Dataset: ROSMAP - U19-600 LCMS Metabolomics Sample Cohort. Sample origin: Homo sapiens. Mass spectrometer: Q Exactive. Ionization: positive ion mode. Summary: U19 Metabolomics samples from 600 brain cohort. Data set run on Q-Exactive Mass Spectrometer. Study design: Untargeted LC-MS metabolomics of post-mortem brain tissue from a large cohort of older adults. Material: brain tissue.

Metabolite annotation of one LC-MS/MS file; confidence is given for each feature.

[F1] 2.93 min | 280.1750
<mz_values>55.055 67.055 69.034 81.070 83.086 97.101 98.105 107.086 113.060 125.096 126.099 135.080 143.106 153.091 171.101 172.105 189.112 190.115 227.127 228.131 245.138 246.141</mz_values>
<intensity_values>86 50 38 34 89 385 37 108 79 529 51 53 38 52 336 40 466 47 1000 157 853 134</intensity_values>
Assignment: Likely formula C12H22O6 ([M+NH4]+, ion C12H26NO6+).
Peaks: 55.055 C4H7+; 67.055 C5H7+; 83.086 C6H11+ (C6H15NO6 lost); 97.101 C7H13+ (C5H13NO6 lost); 107.086 C8H11+ (C4H15NO6 lost); 113.060 C6H9O2+ (C6H17NO4 lost); 125.096 C8H13O+ (C4H13NO5 lost); 135.080 C9H11O+ (C3H15NO5 lost); 153.091 C9H13O2+ (C3H13NO4 lost); 171.101 C9H15O3+ (C3H11NO3 lost); 189.112 C9H17O4+ (C3H9NO2 lost); 227.127 C12H19O4+ (2 H2O + NH3 lost); 245.138 C12H21O5+ (H2O + NH3 lost)

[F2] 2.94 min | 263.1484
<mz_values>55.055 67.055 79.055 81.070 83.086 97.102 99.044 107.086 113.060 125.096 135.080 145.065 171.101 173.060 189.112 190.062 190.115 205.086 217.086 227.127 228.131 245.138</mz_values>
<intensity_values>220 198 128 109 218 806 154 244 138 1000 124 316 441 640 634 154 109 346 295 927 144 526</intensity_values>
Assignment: [M+H]+ of C12H22O6. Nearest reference: MG 9:1;O2; the fit is partial. (monoacylglycerol).
Peaks: 55.055 C4H7+; 67.055 C5H7+ (C7H16O6 lost); 79.055 C6H7+ (C6H16O6 lost); 81.070 C6H9+ (C6H14O6 lost); 83.086 C6H11+ (C6H12O6 lost); 97.102 C7H13+ (C5H10O6 lost); 107.086 C8H11+ (C4H12O6 lost); 125.096 C8H13O+ (C4H10O5 lost); 135.080 C9H11O+ (C3H12O5 lost); 171.101 C9H15O3+ (C3H8O3 lost); 189.112 C9H17O4+ (C3H6O2 lost); 227.127 C12H19O4+ (2 H2O lost); 245.138 C12H21O5+ (H2O lost)

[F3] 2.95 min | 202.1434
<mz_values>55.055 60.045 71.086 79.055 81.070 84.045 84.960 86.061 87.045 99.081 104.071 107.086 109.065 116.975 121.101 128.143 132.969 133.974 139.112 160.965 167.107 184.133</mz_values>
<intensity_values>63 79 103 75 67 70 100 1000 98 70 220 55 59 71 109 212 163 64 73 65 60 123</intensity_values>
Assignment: Likely formula C10H19NO3 ([M+H]+, ion C10H20NO3+).
Peaks: 55.055 C4H7+ (C6H13NO3 lost); 60.045 C2H6NO+ (C8H14O2 lost); 71.086 C5H11+ (C5H9NO3 lost); 79.055 C6H7+ (C4H13NO3 lost); 81.070 C6H9+ (C4H11NO3 lost); 84.045 C4H6NO+ (C6H14O2 lost); 86.061 C4H8NO+ (C6H12O2 lost); 87.045 C4H7O2+ (C6H13NO lost); 99.081 C6H11O+ (C4H9NO2 lost); 104.071 C4H10NO2+ (C6H10O lost); 107.086 C8H11+ (C2H9NO3 lost); 109.065 C7H9O+ (C3H11NO2 lost); 121.101 C9H13+ (CH7NO3 lost); 128.143 C8H18N+ (C2H2O3 lost); 139.112 C9H15O+ (CH5NO2 lost); 167.107 C10H15O2+ (H2O + NH3 lost); 184.133 C10H18NO2+ (H2O lost)
